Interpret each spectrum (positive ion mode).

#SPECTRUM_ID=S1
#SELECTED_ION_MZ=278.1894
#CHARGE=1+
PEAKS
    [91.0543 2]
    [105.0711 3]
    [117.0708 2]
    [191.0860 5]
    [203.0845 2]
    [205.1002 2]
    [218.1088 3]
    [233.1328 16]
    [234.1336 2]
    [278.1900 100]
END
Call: Ion formula C20H24N+; adduct and structure open. Likely class: Dibenzocycloheptenes. RT = 247 s.
Assigned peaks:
  91.0543 C7H7+
  117.0708 C9H9+
  191.0860 C15H11+ (C5H13N lost)
  205.1002 C16H13+ (C4H11N lost)
  233.1328 C18H17+ (C2H7N lost)
  278.1900 C20H24N+ precursor

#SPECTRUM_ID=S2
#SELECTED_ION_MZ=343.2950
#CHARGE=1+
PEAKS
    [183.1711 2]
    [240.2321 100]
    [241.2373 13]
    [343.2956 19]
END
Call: Ion formula C19H39N2O3+; adduct and structure open. RT = 279 s.
Assigned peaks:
  240.2321 C15H30NO+
  343.2956 C19H39N2O3+ precursor

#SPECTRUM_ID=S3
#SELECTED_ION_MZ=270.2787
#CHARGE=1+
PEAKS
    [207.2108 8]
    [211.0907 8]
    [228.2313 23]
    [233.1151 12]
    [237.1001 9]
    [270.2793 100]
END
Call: Ion formula C17H36NO+; adduct and structure open. RT = 526 s.
Chance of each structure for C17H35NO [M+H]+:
  N-(propan-2-yl)tetradecanamide, CCCCCCCCCCCCCC(=O)NC(C)C 18%
  12-methyl-N-propan-2-yltridecanamide, CC(C)CCCCCCCCCCC(=O)NC(C)C 4%
  not listed 78%
Assigned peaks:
  207.2108 C15H27+ (C2H9NO lost)
  228.2313 C14H30NO+ (C3H6 lost)
  270.2793 C17H36NO+ precursor

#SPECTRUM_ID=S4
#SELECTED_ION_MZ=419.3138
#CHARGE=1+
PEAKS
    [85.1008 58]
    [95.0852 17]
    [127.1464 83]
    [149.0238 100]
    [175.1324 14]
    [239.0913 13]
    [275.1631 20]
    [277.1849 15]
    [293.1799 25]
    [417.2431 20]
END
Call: Ion formula C26H43O4+; adduct and structure open. RT = 531 s.
Chance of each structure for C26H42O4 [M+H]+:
  Diisononyl phthalate, CC(C)CCCCCCOC(=O)c1ccccc1C(=O)OCCCCCCC(C)C 17%
  Bis(3,5,5-trimethylhexyl) phthalate, CC(CCOC(=O)c1ccccc1C(=O)OCCC(C)CC(C)(C)C)CC(C)(C)C 5%
  CCCC(C)(C)CCCOC(=O)c1ccccc1C(=O)OCCCC(C)CC(C)C 4%
  bis(4,5-dimethylheptyl) benzene-1,2-dicarboxylate, CCC(C)C(C)CCCOC(=O)c1ccccc1C(=O)OCCCC(C)C(C)CC 3%
  Octyl decyl phthalate, CCCCCCCCCCOC(=O)c1ccccc1C(=O)OCCCCCCCC 3%
  not listed 68%
Assigned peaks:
  85.1008 C6H13+
  95.0852 C7H11+
  149.0238 C8H5O3+
  175.1324 C9H19O3+
  275.1631 C17H23O3+

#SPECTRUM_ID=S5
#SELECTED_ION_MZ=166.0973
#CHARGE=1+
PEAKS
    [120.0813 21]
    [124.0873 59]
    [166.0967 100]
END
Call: Ion C8H12N3O+, likely [M+H]+ of C8H11N3O; structure open. Likely class: Organonitrogen compounds. RT = 593 s.
Chance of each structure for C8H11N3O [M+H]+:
  N-(4,6-dimethylpyrimidin-2-yl)acetamide, CC(=O)Nc1nc(C)cc(C)n1 21%
  not listed 79%
Assigned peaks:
  124.0873 C6H10N3+ (C2H2O lost)
  166.0967 C8H12N3O+ precursor

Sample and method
Instrument: maXis
Run type: blank
Data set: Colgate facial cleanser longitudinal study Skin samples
Tags: Facial cleanser, skin, temporal
Accession: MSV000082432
